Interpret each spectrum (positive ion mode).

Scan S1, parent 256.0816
> 81.0341;2
> 84.0450;10 = C4H6NO+ (C7H8O5 lost)
> 97.0289;100 = C5H5O2+ (C6H9NO4 lost)
> 109.0289;6 = C6H5O2+ (C5H9NO4 lost)
> 114.0553;10 = C5H8NO2+ (C6H6O4 lost)
> 126.0551;1
> 127.0393;5 = C6H7O3+ (C5H7NO3 lost)
> 130.0500;11 = C5H8NO3+ (C6H6O3 lost)
> 142.0500;11 = C6H8NO3+ (C5H6O3 lost)
> 154.0500;3
> 164.0706;4 = C9H10NO2+ (C2H4O4 lost)
> 180.0660;3
> 182.0966;2
> 192.0655;7 = C10H10NO3+ (CH2O2 + H2O lost)
> 210.0761;1
> 224.0899;1
> 226.0711;6 = C10H12NO5+ (CH2O lost)
> 226.1191;2
> 228.1033;2
> 238.0710;9 = C11H12NO5+ (H2O lost)
> 256.0818;7 = C11H14NO6+ precursor
Which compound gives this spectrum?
Composition C11H14NO6+; not identified further. (p = 0.99). Elutes at 3.0 min.

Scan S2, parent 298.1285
> 73.0290;1
> 73.0655;27 = C4H9O+
> 75.0449;4 = C3H7O2+
> 85.0290;22 = C4H5O2+
> 97.0652;1 = C6H9O+
> 101.0602;4 = C5H9O2+ (C9H11NO4 lost)
> 103.0394;13 = C4H7O3+ (C10H13NO3 lost)
> 124.0395;30 = C6H6NO2+ (C8H14O4 lost)
> 136.0756;3 = C8H10NO+ (C6H10O5 lost)
> 139.0751;1
> 150.0916;1
> 157.0865;1
> 158.0127;1
> 180.0655;5 = C9H10NO3+ (C5H10O3 lost)
> 186.0080;1
> 195.0899;2
> 196.0604;1
> 196.0970;1 = C10H14NO3+ (C4H6O3 lost)
> 204.0183;1
> 208.0606;15 = C10H10NO4+ (C4H10O2 lost)
> 226.0710;1
> 241.0802;1
> 280.1181;4 = C14H18NO5+ (H2O lost)
> 298.1287;100 = C14H20NO6+ precursor
Which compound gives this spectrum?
Composition C14H20NO6+; not identified further. (p = 0.99). Elutes at 2.9 min.

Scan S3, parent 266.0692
> 85.0654;7 = C5H9O+ (C4H7NO5S lost)
> 86.0065;4 = C3H4NS+ (C6H12O6 lost)
> 86.9906;8 = C3H3OS+ (C6H13NO5 lost)
> 87.0447;100 = C4H7O2+ (C5H9NO4S lost)
> 89.0061;7 = C3H5OS+ (C6H11NO5 lost)
> 102.9854;31 = C3H3O2S+ (C6H13NO4 lost)
> 113.0237;11 = C5H5O3+ (C4H11NO3S lost)
> 114.0011;14 = C4H4NOS+ (C5H12O5 lost)
> 117.0009;19 = C4H5O2S+ (C5H11NO4 lost)
> 119.0166;17 = C4H7O2S+ (C5H9NO4 lost)
> 128.0162;4 = C5H6NOS+ (C4H10O5 lost)
> 135.0112;38 = C4H7O3S+ (C5H9NO3 lost)
> 144.9954;5 = C5H5O3S+ (C4H11NO3 lost)
> 146.0270;11 = C5H8NO2S+ (C4H8O4 lost)
> 147.0112;6 = C5H7O3S+ (C4H9NO3 lost)
> 156.0116;14 = C6H6NO2S+ (C3H10O4 lost)
> 160.0426;3
> 163.0058;11 = C5H7O4S+ (C4H9NO2 lost)
> 174.0226;3
> 177.0215;4
> 188.0383;10 = C7H10NO3S+ (C2H6O3 lost)
> 189.0220;7 = C7H9O4S+ (C2H7NO2 lost)
> 198.0221;17 = C8H8NO3S+ (CH8O3 lost)
> 206.0484;14 = C7H12NO4S+ (C2H4O2 lost)
> 216.0326;16 = C8H10NO4S+ (CH6O2 lost)
> 217.0172;10 = C8H9O5S+ (CH7NO lost)
> 249.0428;59 = C9H13O6S+ (NH3 lost)
> 266.0696;30 = C9H16NO6S+ precursor
What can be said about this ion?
Likely formula C9H15NO6S ([M+H]+, ion C9H16NO6S+). (p = 0.99). Elutes at 3.2 min.

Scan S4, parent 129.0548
> 83.0498;100 = C5H7O+ (CH2O2 lost)
> 87.0446;23 = C4H7O2+ (C2H2O lost)
> 101.0602;4
> 102.0376;2
> 111.0444;27 = C6H7O2+ (H2O lost)
> 129.0551;15 = C6H9O3+ precursor
Best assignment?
Composition C6H9O3+; not identified further. (p = 1.00). Elutes at 3.1 min.

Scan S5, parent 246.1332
> 70.0658;28 = C4H8N+ (C7H12O5 lost)
> 72.0815;18 = C4H10N+ (C7H10O5 lost)
> 85.0290;48 = C4H5O2+ (C7H15NO3 lost)
> 86.0969;37 = C5H12N+ (C6H8O5 lost)
> 87.0559;25
> 90.9483;17
> 98.0972;18 = C6H12N+ (C5H8O5 lost)
> 110.0242;20 = C5H4NO2+ (C6H16O3 lost)
> 113.1078;14
> 120.0811;21 = C8H10N+ (C3H10O5 lost)
> 121.0846;29
> 122.0966;15 = C8H12N+ (C3H8O5 lost)
> 126.0917;14 = C7H12NO+ (C4H8O4 lost)
> 128.0712;14 = C6H10NO2+ (C5H10O3 lost)
> 141.1024;34
> 144.1021;15 = C7H14NO2+ (C4H6O3 lost)
> 158.0128;32
> 164.1072;16 = C10H14NO+ (CH6O4 lost)
> 166.0862;38 = C9H12NO2+ (C2H8O3 lost)
> 182.1178;71 = C10H16NO2+ (CH2O2 + H2O lost)
> 185.9643;18
> 187.1077;23
> 200.1275;90
> 202.9641;49
> 204.0186;24
> 212.0921;41 = C10H14NO4+ (CH6O lost)
> 220.9745;17
> 246.1329;100 = C11H20NO5+ precursor
What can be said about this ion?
Fragments are those of a acylcarnitine. Mass fits CAR 4:1;O, C11H19NO5, as [M+H]+. Elutes at 2.9 min.

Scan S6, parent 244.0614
> 84.0451;4 = C4H6NO+ (C4H9NaO3S lost)
> 85.0484;1
> 86.0971;4 = C5H12N+ (C3H3NaO4S lost)
> 87.1003;3
> 97.0287;1
> 98.0601;1
> 132.1018;2
> 138.0549;2
> 146.9952;1
> 152.0709;2
> 153.0398;29
> 180.0633;100 = C7H11NNaO3+ (CH4OS lost)
> 187.0275;2
> 198.1322;4
> 205.0384;2
> 221.0334;1
> 229.0384;1
> 244.0615;52 = C8H15NNaO4S+ precursor
What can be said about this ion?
Likely formula C8H15NO4S ([M+Na]+, ion C8H15NNaO4S+). This ion alone may not settle the call. (p = 0.92). Elutes at 3.3 min.

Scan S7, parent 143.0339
> 72.0815;1
> 79.0185;1
> 83.0134;100 = C4H3O2+ (C2H4O2 lost)
> 83.0499;1
> 85.0654;1
> 86.0970;13
> 87.0447;1
> 97.0078;1
> 97.0289;19 = C5H5O2+ (CH2O2 lost)
> 97.0655;1
> 97.0766;3
> 98.0606;2
> 101.0238;5 = C4H5O3+ (C2H2O lost)
> 115.0393;3
> 118.9682;1
> 120.0239;3
> 125.0236;19 = C6H5O3+ (H2O lost)
> 143.0340;53 = C6H7O4+ precursor
What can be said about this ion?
Formula only (level 4): ion C6H7O4+; adduct uncertain. Elutes at 3.5 min.

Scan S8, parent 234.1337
> 81.0705;5 = C6H9+ (C4H11NO5 lost)
> 88.0398;2
> 97.0653;2
> 102.0554;100 = C4H8NO2+ (C6H12O3 lost)
> 105.0703;2
> 110.0968;6 = C7H12N+ (C3H8O5 lost)
> 112.1124;2
> 125.0600;2
> 128.1073;3
> 138.0914;40 = C8H12NO+ (C2H8O4 lost)
> 156.1020;48 = C8H14NO2+ (C2H6O3 lost)
> 157.0859;1
> 170.1177;4
> 174.1126;33 = C8H16NO3+ (C2H4O2 lost)
> 188.1282;18 = C9H18NO3+ (CH2O2 lost)
> 198.1125;29 = C10H16NO3+ (2 H2O lost)
> 215.9718;2
> 216.1233;2
> 234.1336;58 = C10H20NO5+ precursor
What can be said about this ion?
Likely formula C10H19NO5 ([M+H]+, ion C10H20NO5+). Class: Carboxylic acids and derivatives. (p = 0.99). Elutes at 3.2 min.

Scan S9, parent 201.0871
> 84.0450;100 = C4H6NO+ (C4H7NO3 lost)
> 90.0555;67 = C3H8NO2+ (C5H5NO2 lost)
> 99.0556;1
> 110.0604;2
> 141.0658;2
> 155.0816;13 = C7H11N2O2+ (CH2O2 lost)
> 169.0607;3
> 183.0265;3
> 183.0767;2
> 201.0875;8 = C8H13N2O4+ precursor
What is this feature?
Composition C8H13N2O4+; not identified further. Class: Carboxylic acids and derivatives. (p = 1.00). Elutes at 3.3 min.

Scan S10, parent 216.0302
> 70.0659;2
> 72.0814;2
> 81.0707;2
> 84.0449;4
> 84.0816;5 = C5H10N+ (CHNaO4S lost)
> 84.9601;2
> 86.0970;2
> 102.0554;3
> 108.0426;2
> 110.0969;2
> 113.0599;2
> 116.0709;4 = C5H10NO2+ (CHNaO2S lost)
> 117.0742;3
> 124.0371;7 = C4H7NNaO2+ (C2H4O2S lost)
> 125.0087;10
> 126.0915;3
> 128.0702;2
> 138.0915;15
> 142.0301;2
> 152.0320;100 = C5H7NNaO3+ (CH4OS lost)
> 152.9985;2
> 156.1015;2
> 170.1176;3
> 188.0359;16 = C5H11NNaO3S+ (CO lost)
> 198.0199;4 = C6H9NNaO3S+ (H2O lost)
> 198.0373;2
> 198.1130;9
> 216.0303;74 = C6H11NNaO4S+ precursor
Annotation?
Likely formula C6H11NO4S ([M+Na]+, ion C6H11NNaO4S+). (p = 0.98). Elutes at 2.9 min.

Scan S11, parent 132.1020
> 70.0739;31
> 71.0499;8 = C4H7O+ (C2H7NO lost)
> 71.9300;3
> 72.0450;5 = C3H6NO+ (C3H8O lost)
> 72.0532;11
> 72.0815;27 = C4H10N+ (C2H4O2 lost)
> 72.9378;16
> 73.0655;10 = C4H9O+ (C2H5NO lost)
> 84.0450;7 = C4H6NO+ (C2H8O lost)
> 86.0489;3
> 86.0606;5 = C4H8NO+ (C2H6O lost)
> 86.0970;100 = C5H12N+ (CH2O2 lost)
> 89.0604;2
> 90.0555;60 = C3H8NO2+ (C3H6 lost)
> 90.0919;13 = C4H12NO+ (C2H2O lost)
> 90.9038;4
> 90.9482;12
> 96.0528;2
> 99.0038;3
> 104.0427;2
> 108.9586;6
> 113.9640;8
> 114.0634;14
> 114.0917;23 = C6H12NO+ (H2O lost)
> 122.0195;5
> 125.9611;3
> 126.9616;3
> 132.1020;8 = C6H14NO2+ precursor
Annotation?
Composition C6H14NO2+; not identified further. Class: Carboxylic acids and derivatives. Possibly formed in the source. (p = 1.00). Elutes at 3.0 min.

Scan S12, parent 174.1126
> 73.0292;8 = C3H5O2+ (C5H11NO lost)
> 74.0608;8 = C3H8NO+ (C5H8O2 lost)
> 81.0703;4 = C6H9+ (C2H7NO3 lost)
> 82.0657;15 = C5H8N+ (C3H8O3 lost)
> 84.0450;100 = C4H6NO+ (C4H10O2 lost)
> 86.0606;14 = C4H8NO+ (C4H8O2 lost)
> 86.0968;11 = C5H12N+ (C3H4O3 lost)
> 96.0450;5 = C5H6NO+ (C3H10O2 lost)
> 100.0762;20 = C5H10NO+ (C3H6O2 lost)
> 102.0557;8 = C4H8NO2+ (C4H8O lost)
> 110.0966;9 = C7H12N+ (CH2O2 + H2O lost)
> 114.0552;13 = C5H8NO2+ (C3H8O lost)
> 115.0393;4 = C5H7O3+ (C3H9N lost)
> 116.9863;4
> 128.0708;67 = C6H10NO2+ (C2H6O lost)
> 128.1072;14 = C7H14NO+ (CH2O2 lost)
> 130.0501;4 = C5H8NO3+ (C3H8 lost)
> 134.9966;4
> 138.0548;6
> 138.0915;22 = C8H12NO+ (2 H2O lost)
> 139.0342;5
> 146.0602;5
> 151.0347;6
> 156.0111;4
> 156.0657;11
> 156.1019;30 = C8H14NO2+ (H2O lost)
> 169.0450;4
> 174.1127;14 = C8H16NO3+ precursor
Annotation?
Likely formula C8H15NO3 ([M+H]+, ion C8H16NO3+). (p = 0.91). Elutes at 3.0 min.
Candidates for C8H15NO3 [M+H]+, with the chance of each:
- CC(=O)CC(C)NC(C)C(=O)O 0.06
- CC(O)C(NC1CCC1)C(=O)O (in silico) 0.05
- not listed 0.89

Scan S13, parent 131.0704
> 71.0499;12 = C4H7O+ (C2H4O2 lost)
> 71.9300;9
> 72.9378;3
> 85.0292;1
> 85.0654;100 = C5H9O+ (CH2O2 lost)
> 89.0602;2
> 89.9403;4
> 90.9481;2
> 95.0496;2
> 103.0393;2
> 107.9508;7
> 113.0600;13 = C6H9O2+ (H2O lost)
> 125.9612;14
> 131.0704;3 = C6H11O3+ precursor
Best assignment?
Likely formula C6H10O3 ([M+H]+, ion C6H11O3+). (p = 0.88). Elutes at 3.5 min.

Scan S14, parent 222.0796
> 88.0399;25 = C3H6NO2+ (C5H10O2S lost)
> 98.0606;37 = C5H8NO+ (C3H8O3S lost)
> 100.0762;2
> 102.0557;2
> 116.0709;4 = C5H10NO2+ (C3H6O2S lost)
> 120.0811;5 = C8H10N+ (H6O4S lost)
> 124.0396;2
> 130.0866;3
> 158.0814;100 = C7H12NO3+ (CH4OS lost)
> 162.0916;1
> 163.0423;2
> 180.0689;4
> 190.0535;1
> 222.0782;2 = C8H16NO4S+ precursor
Best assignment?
Likely formula C8H15NO4S ([M+H]+, ion C8H16NO4S+). (p = 0.99). Elutes at 3.2 min.

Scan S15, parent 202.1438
> 70.0658;8 = C4H8N+ (C6H12O3 lost)
> 71.0737;1
> 72.0814;1
> 82.0657;1
> 84.0451;2
> 84.0813;2
> 85.0480;1
> 85.0892;7
> 86.0605;1
> 86.0970;4
> 87.0685;3
> 88.0399;21 = C3H6NO2+ (C7H14O lost)
> 88.0763;13 = C4H10NO+ (C6H10O2 lost)
> 90.0555;1
> 96.0813;2
> 100.0762;2
> 136.1121;2
> 138.0919;1
> 138.1278;6 = C9H16N+ (CH2O2 + H2O lost)
> 142.0863;1
> 156.1384;100 = C9H18NO+ (CH2O2 lost)
> 202.1438;10 = C10H20NO3+ precursor
Annotation?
Likely formula C10H19NO3 ([M+H]+, ion C10H20NO3+). (p = 0.97). Elutes at 3.0 min.
Candidates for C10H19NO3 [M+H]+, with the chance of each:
- CC(=O)C(C)NC(CC(C)C)C(=O)O (in silico) 0.08
- CCC(C)C(NC(C)C(C)=O)C(=O)O (in silico) 0.07
- not listed 0.85

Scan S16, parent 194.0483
> 74.0244;22 = C2H4NO2+ (C4H8O2S lost)
> 74.0607;2
> 75.0270;7
> 84.0450;74 = C4H6NO+ (C2H6O3S lost)
> 102.0554;7 = C4H8NO2+ (C2H4O2S lost)
> 107.0495;7
> 130.0501;100 = C5H8NO3+ (CH4OS lost)
> 135.0442;54
> 148.0430;2
> 148.0761;2
> 149.0269;5 = C5H9O3S+ (CH3NO lost)
> 153.0523;2
> 166.0534;7 = C5H12NO3S+ (CO lost)
> 176.0377;3
> 194.0494;2 = C6H12NO4S+ precursor
Identity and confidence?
Likely formula C6H11NO4S ([M+H]+, ion C6H12NO4S+). (p = 0.93). Elutes at 2.9 min.

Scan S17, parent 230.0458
> 82.0270;1
> 122.0578;4 = C5H9NNaO+ (C2H4O3S lost)
> 124.0369;1
> 138.0155;1
> 139.0240;14
> 152.9980;2
> 166.0475;100 = C6H9NNaO3+ (CH4OS lost)
> 188.0352;5 = C5H11NNaO3S+ (C2H2O lost)
> 212.0356;2
> 230.0458;66 = C7H13NNaO4S+ precursor
Which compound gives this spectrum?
Likely formula C7H13NO4S ([M+Na]+, ion C7H13NNaO4S+). (p = 0.99). Elutes at 3.2 min.
Candidates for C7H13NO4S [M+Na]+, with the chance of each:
- N-Acetylmethionine sulfoxide, CC(=O)NC(CCS(C)=O)C(=O)O 0.44
- not listed 0.56

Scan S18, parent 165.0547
> 78.9677;13
> 79.0550;4 = C6H7+ (C3H2O3 lost)
> 81.0705;8 = C6H9+ (C3O3 lost)
> 84.9603;5
> 87.0448;6
> 91.0549;9 = C7H7+ (C2H2O3 lost)
> 95.0499;4 = C6H7O+ (C3H2O2 lost)
> 96.9956;3
> 105.0340;4 = C7H5O+ (C2H4O2 lost)
> 105.0703;3
> 106.0656;5
> 107.0496;5 = C7H7O+ (C2H2O2 lost)
> 107.0863;3
> 109.0653;8 = C7H9O+ (C2O2 lost)
> 110.0183;4
> 119.0495;8 = C8H7O+ (CH2O2 lost)
> 119.0733;3
> 119.0860;4
> 121.0287;4 = C7H5O2+ (C2H4O lost)
> 122.0365;3
> 123.0443;3
> 137.0124;7
> 137.0598;100 = C8H9O2+ (CO lost)
> 138.0302;3
> 141.9785;4
> 147.0444;5 = C9H7O2+ (H2O lost)
> 155.0227;5
> 165.0550;16 = C9H9O3+ precursor
Identity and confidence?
Composition C9H9O3+; not identified further. (p = 1.00). Elutes at 3.0 min.

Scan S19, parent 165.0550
> 79.0548;2
> 81.0342;3
> 81.0454;3
> 81.0706;6 = C6H9+ (C3O3 lost)
> 85.0654;2
> 91.0547;8 = C7H7+ (C2H2O3 lost)
> 92.9832;2
> 94.0415;2
> 95.0498;5 = C6H7O+ (C3H2O2 lost)
> 96.9954;2
> 104.0127;4
> 105.0338;3
> 106.0737;2
> 107.0494;5 = C7H7O+ (C2H2O2 lost)
> 109.0652;8 = C7H9O+ (C2O2 lost)
> 109.0763;7
> 112.0283;5
> 119.0502;4
> 119.0604;6
> 119.0858;2
> 121.0288;4 = C7H5O2+ (C2H4O lost)
> 122.0368;3
> 123.0444;3
> 137.0117;3
> 137.0599;100 = C8H9O2+ (CO lost)
> 147.0441;4 = C9H7O2+ (H2O lost)
> 147.0556;2
> 165.0542;11 = C9H9O3+ precursor
What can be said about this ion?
Composition C9H9O3+; not identified further. (p = 1.00). Elutes at 3.4 min.

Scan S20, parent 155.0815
> 70.0658;28 = C4H8N+ (C3H3NO2 lost)
> 71.0499;4 = C4H7O+ (C3H4N2O lost)
> 81.0341;4 = C5H5O+ (C2H6N2O lost)
> 82.0658;11 = C5H8N+ (C2H3NO2 lost)
> 85.0402;1 = C3H5N2O+ (C4H6O lost)
> 98.0605;1 = C5H8NO+ (C2H3NO lost)
> 99.0445;2 = C5H7O2+ (C2H4N2 lost)
> 99.0921;7 = C5H11N2+ (C2O2 lost)
> 109.0287;2 = C6H5O2+ (CH6N2 lost)
> 127.0392;1
> 127.0868;21 = C6H11N2O+ (CO lost)
> 137.0235;1
> 138.0551;1
> 155.0815;100 = C7H11N2O2+ precursor
Identity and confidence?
Cyclo-prolylglycine, O=C1NCC(=O)N2CCCC12 or a close isomer (C7H10N2O2, [M+H]+). Class: Carboxylic acids and derivatives. (p = 0.90). Elutes at 3.1 min.
Candidates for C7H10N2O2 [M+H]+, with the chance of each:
- Cyclo-prolylglycine, O=C1NCC(=O)N2CCCC12 0.90
- not listed 0.10

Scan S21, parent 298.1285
> 73.0291;1 = C3H5O2+
> 73.0655;24 = C4H9O+
> 75.0448;2 = C3H7O2+
> 83.0499;1
> 85.0290;21 = C4H5O2+
> 97.0653;2 = C6H9O+
> 101.0602;4 = C5H9O2+ (C9H11NO4 lost)
> 103.0394;13 = C4H7O3+ (C10H13NO3 lost)
> 124.0396;24 = C6H6NO2+ (C8H14O4 lost)
> 129.0546;1
> 157.0862;1 = C8H13O3+ (C6H7NO3 lost)
> 180.0656;11 = C9H10NO3+ (C5H10O3 lost)
> 187.0280;1
> 196.0607;1
> 205.0385;1
> 208.0606;16 = C10H10NO4+ (C4H10O2 lost)
> 226.0706;1 = C10H12NO5+ (C4H8O lost)
> 280.1180;8 = C14H18NO5+ (H2O lost)
> 298.1286;100 = C14H20NO6+ precursor
What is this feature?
Composition C14H20NO6+; not identified further. (p = 0.99). Elutes at 3.3 min.

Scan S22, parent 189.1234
> 79.0219;7
> 83.0135;2
> 85.0653;1
> 86.0970;100 = C5H12N+ (C3H5NO3 lost)
> 101.0237;1
> 104.0128;1
> 115.0393;2
> 132.1021;45 = C6H14NO2+ (C2H3NO lost)
> 143.1180;26 = C7H15N2O+ (CH2O2 lost)
> 145.0169;1
> 165.0212;4
> 187.0278;5
> 189.1242;2 = C8H17N2O3+ precursor
Which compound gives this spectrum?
Likely formula C8H16N2O3 ([M+H]+, ion C8H17N2O3+). Class: Carboxylic acids and derivatives. (p = 0.97). Elutes at 3.4 min.
Candidates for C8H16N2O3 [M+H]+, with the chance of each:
- Gly-Ile, CCC(C)C(NC(=O)CN)C(=O)O 0.15
- Gly-Leu, CC(C)CC(NC(=O)CN)C(=O)O 0.12
- not listed 0.73

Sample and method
Organism listed for the study: Streptomyces
Acquired on: Q Exactive
Extract: methanol
Genotype: wild type
Title: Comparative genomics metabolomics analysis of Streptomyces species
Tags: Clavulanic acid, Streptomyces, Microbial metabolomics
MassIVE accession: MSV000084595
